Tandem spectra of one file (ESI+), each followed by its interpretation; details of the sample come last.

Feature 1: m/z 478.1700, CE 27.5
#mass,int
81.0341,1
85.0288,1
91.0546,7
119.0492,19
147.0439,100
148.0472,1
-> C23H28NO10+; most likely C23H24O10 as [M+NH4]+. No structure assigned. Estimated probability 0.73.
Assigned peaks: m/z 91.0546 C7H7+; m/z 119.0492 C8H7O+; m/z 147.0439 C9H7O2+

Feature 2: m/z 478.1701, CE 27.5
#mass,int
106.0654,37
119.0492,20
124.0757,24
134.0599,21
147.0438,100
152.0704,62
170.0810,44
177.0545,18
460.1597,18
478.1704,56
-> The ion is C23H28NO10+. Estimated probability 1.00.
Assigned peaks: m/z 106.0654 C7H8N+; m/z 119.0492 C8H7O+; m/z 124.0757 C7H10NO+; m/z 134.0599 C8H8NO+; m/z 147.0438 C9H7O2+; m/z 152.0704 C8H10NO2+; m/z 170.0810 C8H12NO3+; m/z 177.0545 C10H9O3+; m/z 460.1597 C23H26NO9+ (H2O lost); m/z 478.1704 precursor

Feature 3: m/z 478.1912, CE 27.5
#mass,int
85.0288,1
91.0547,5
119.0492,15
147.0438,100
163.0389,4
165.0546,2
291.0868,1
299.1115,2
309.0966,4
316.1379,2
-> C20H32NO12+; most likely C20H28O12 as [M+NH4]+. No structure assigned. Likely class: Fatty Acyls. Estimated probability 0.99.
Candidates for C20H28O12 [M+NH4]+, with the chance of each: O=C(C=Cc1ccc(O)cc1)OCC1OC(OCC(O)C(O)C(O)CO)C(O)C(O)C1O (in silico) 0.18; other 0.82
Assigned peaks: m/z 91.0547 C7H7+; m/z 119.0492 C8H7O+; m/z 147.0438 C9H7O2+; m/z 163.0389 C9H7O3+

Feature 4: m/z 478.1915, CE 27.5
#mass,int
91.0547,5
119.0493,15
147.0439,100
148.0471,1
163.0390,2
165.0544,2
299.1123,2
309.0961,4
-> C20H32NO12+; most likely C20H28O12 as [M+NH4]+. No structure assigned. Likely class: Fatty Acyls. Estimated probability 1.00.
Candidates for C20H28O12 [M+NH4]+, with the chance of each: O=C(C=Cc1ccc(O)cc1)OCC1OC(OCC(O)C(O)C(O)CO)C(O)C(O)C1O (in silico) 0.18; other 0.82
Assigned peaks: m/z 91.0547 C7H7+; m/z 119.0493 C8H7O+; m/z 147.0439 C9H7O2+

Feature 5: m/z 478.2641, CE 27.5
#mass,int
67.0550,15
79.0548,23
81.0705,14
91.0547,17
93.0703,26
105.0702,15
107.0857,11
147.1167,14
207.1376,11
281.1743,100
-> C22H40NO10+; most likely C22H36O10 as [M+NH4]+. No structure assigned. Estimated probability 0.93.
Assigned peaks: m/z 67.0550 C5H7+; m/z 79.0548 C6H7+; m/z 81.0705 C6H9+; m/z 91.0547 C7H7+; m/z 93.0703 C7H9+; m/z 105.0702 C8H9+; m/z 107.0857 C8H11+; m/z 147.1167 C11H15+; m/z 207.1376 C13H19O2+; m/z 281.1743 C16H25O4+

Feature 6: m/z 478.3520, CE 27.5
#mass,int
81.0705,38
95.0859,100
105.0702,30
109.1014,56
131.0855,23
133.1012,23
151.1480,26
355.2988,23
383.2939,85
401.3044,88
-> C28H48NO5+; most likely C28H44O5 as [M+NH4]+. No structure assigned. Estimated probability 0.98.
Assigned peaks: m/z 81.0705 C6H9+; m/z 95.0859 C7H11+; m/z 105.0702 C8H9+; m/z 109.1014 C8H13+; m/z 131.0855 C10H11+; m/z 133.1012 C10H13+; m/z 151.1480 C11H19+; m/z 355.2988 C25H39O+; m/z 383.2939 C26H39O2+ (C2H9NO3 lost); m/z 401.3044 C26H41O3+ (C2H7NO2 lost)

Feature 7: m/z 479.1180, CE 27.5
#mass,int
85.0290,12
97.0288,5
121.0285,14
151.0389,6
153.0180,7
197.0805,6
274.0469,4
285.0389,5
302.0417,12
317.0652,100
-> Putatively Isorhamnetin-3-O-glucoside (C22H22O12, [M+H]+): COc1cc(-c2oc3cc(O)cc(O)c3c(=O)c2OC2OC(CO)C(O)C(O)C2O)ccc1O Stereochemistry is not determined. Class: Phenylpropanoids and polyketides / Flavonoids.
Assigned peaks: m/z 85.0290 C4H5O2+; m/z 97.0288 C5H5O2+; m/z 121.0285 C7H5O2+; m/z 151.0389 C8H7O3+; m/z 153.0180 C7H5O4+; m/z 285.0389 C15H9O6+; m/z 302.0417 C15H10O7+•; m/z 317.0652 C16H13O7+

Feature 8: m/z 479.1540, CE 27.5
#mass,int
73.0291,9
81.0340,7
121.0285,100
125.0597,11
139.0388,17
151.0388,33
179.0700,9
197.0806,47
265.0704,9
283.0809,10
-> The ion is C23H27O11+. Likely class: Prenol lipids. Estimated probability 1.00.
Assigned peaks: m/z 73.0291 C3H5O2+; m/z 81.0340 C5H5O+; m/z 121.0285 C7H5O2+; m/z 125.0597 C7H9O2+; m/z 139.0388 C7H7O3+; m/z 151.0388 C8H7O3+; m/z 179.0700 C10H11O3+; m/z 197.0806 C10H13O4+; m/z 265.0704 C13H13O6+; m/z 283.0809 C13H15O7+
